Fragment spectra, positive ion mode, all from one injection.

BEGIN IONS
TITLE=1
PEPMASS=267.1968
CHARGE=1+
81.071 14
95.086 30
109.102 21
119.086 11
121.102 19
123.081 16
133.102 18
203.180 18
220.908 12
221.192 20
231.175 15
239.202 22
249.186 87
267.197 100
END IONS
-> The ion is C16H27O3+. RT 4.0 min. Collision energy 25.
Assigned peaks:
267.197 = precursor
249.186 = C16H25O2+ loss of H2O
239.202 = C15H27O2+ loss of CO
221.192 = C15H25O+ loss of CH2O2
203.180 = C15H23+ loss of CH2O2 + H2O
133.102 = C10H13+ loss of C6H14O3
123.081 = C8H11O+ loss of C8H16O2
121.102 = C9H13+ loss of C7H14O3
119.086 = C9H11+ loss of C7H16O3
109.102 = C8H13+ loss of C8H14O3
95.086 = C7H11+ loss of C9H16O3
81.071 = C6H9+ loss of C10H18O3

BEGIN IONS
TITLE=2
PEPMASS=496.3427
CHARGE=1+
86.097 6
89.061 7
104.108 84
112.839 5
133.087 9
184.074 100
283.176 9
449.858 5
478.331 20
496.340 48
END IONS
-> [M+H]+ of LPC 16:0, C24H50NO7P (rule-based lipid annotation). RT 3.9 min. Collision energy 25.
Assigned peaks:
496.340 = precursor
478.331 = C24H49NO6P+ loss of H2O
184.074 = C5H15NO4P+
104.108 = C5H14NO+
86.097 = C5H12N+

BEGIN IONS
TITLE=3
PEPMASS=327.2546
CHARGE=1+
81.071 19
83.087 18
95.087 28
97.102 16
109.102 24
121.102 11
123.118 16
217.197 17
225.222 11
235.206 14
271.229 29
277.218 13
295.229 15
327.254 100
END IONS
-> The ion is C19H35O4+. RT 4.0 min. Collision energy 25.
Assigned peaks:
327.254 = precursor
295.229 = C18H31O3+ loss of CH4O
277.218 = C18H29O2+ loss of CH6O2
271.229 = C16H31O3+ loss of C3H4O
225.222 = C15H29O+ loss of C4H6O3
217.197 = C16H25+ loss of C3H10O4
123.118 = C9H15+
121.102 = C9H13+
109.102 = C8H13+
97.102 = C7H13+
95.087 = C7H11+
83.087 = C6H11+
81.071 = C6H9+

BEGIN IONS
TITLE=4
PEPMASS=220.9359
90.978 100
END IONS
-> No confident match or formula. RT 4.0 min. Collision energy 25.

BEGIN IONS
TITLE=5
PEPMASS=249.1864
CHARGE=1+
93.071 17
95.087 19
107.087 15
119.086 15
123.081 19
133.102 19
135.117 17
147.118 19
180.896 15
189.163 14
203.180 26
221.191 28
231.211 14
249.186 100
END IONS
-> The ion is C16H25O2+. RT 4.0 min. Collision energy 25.
Assigned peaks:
249.186 = precursor
221.191 = C15H25O+ loss of CO
147.118 = C11H15+ loss of C5H10O2
135.117 = C10H15+ loss of C6H10O2
133.102 = C10H13+ loss of C6H12O2
123.081 = C8H11O+ loss of C8H14O
119.086 = C9H11+ loss of C7H14O2
107.087 = C8H11+ loss of C8H14O2
95.087 = C7H11+ loss of C9H14O2
93.071 = C7H9+ loss of C9H16O2

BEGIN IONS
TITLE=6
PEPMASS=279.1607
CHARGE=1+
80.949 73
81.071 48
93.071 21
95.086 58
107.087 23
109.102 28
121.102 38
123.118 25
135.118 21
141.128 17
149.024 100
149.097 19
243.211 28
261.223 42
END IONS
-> C16H23O4+; most likely C16H22O4 as [M+H]+. No structure assigned. RT 4.0 min. Collision energy 25.
Assigned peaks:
149.097 = C10H13O+ loss of C6H10O3
149.024 = C8H5O3+ loss of C8H18O
141.128 = C9H17O+ loss of C7H6O3
135.118 = C10H15+ loss of C6H8O4
123.118 = C9H15+ loss of C7H8O4
121.102 = C9H13+ loss of C7H10O4
109.102 = C8H13+ loss of C8H10O4
107.087 = C8H11+ loss of C8H12O4
95.086 = C7H11+ loss of C9H12O4
93.071 = C7H9+ loss of C9H14O4
81.071 = C6H9+ loss of C10H14O4
Possible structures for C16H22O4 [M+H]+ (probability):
Dibutyl phthalate, CCCCOC(=O)c1ccccc1C(=O)OCCCC: 0.20
other: 0.80

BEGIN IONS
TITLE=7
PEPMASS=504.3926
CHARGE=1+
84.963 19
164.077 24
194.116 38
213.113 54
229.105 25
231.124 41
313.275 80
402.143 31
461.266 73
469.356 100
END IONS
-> C27H54NO7+; most likely C27H50O7 as [M+NH4]+. No structure assigned. Class: Glycerolipids. RT 4.0 min. Collision energy 25.
Assigned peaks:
469.356 = C27H49O6+ loss of H2O + NH3
313.275 = C19H37O3+ loss of C8H17NO4
231.124 = C11H19O5+
213.113 = C11H17O4+

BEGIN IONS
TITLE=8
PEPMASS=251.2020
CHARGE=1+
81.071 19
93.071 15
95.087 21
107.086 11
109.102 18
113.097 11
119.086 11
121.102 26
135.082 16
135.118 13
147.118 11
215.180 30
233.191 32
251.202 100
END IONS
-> The ion is C16H27O2+. RT 4.0 min. Collision energy 25.
Assigned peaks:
251.202 = precursor
233.191 = C16H25O+ loss of H2O
147.118 = C11H15+ loss of C5H12O2
135.118 = C10H15+ loss of C6H12O2
135.082 = C9H11O+ loss of C7H16O
121.102 = C9H13+ loss of C7H14O2
119.086 = C9H11+ loss of C7H16O2
113.097 = C7H13O+ loss of C9H14O
109.102 = C8H13+ loss of C8H14O2
107.086 = C8H11+ loss of C8H16O2
95.087 = C7H11+ loss of C9H16O2
93.071 = C7H9+ loss of C9H18O2
81.071 = C6H9+ loss of C10H18O2

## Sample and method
Organism or sample type: Mus musculus
Acquired on: Thermo Q Exactive Plus Orbitrap
This injection: time: 16 weeks; method: positive mode, reversed phase C18; genotype: LBP overexpression knock-in (LBP KI/KI); material: liver; treatment: high-fat diet; chromatography: Reversed phase; ACQUITY UPLC CSH C18 (100 x 2.1mm,1.7um)
Project: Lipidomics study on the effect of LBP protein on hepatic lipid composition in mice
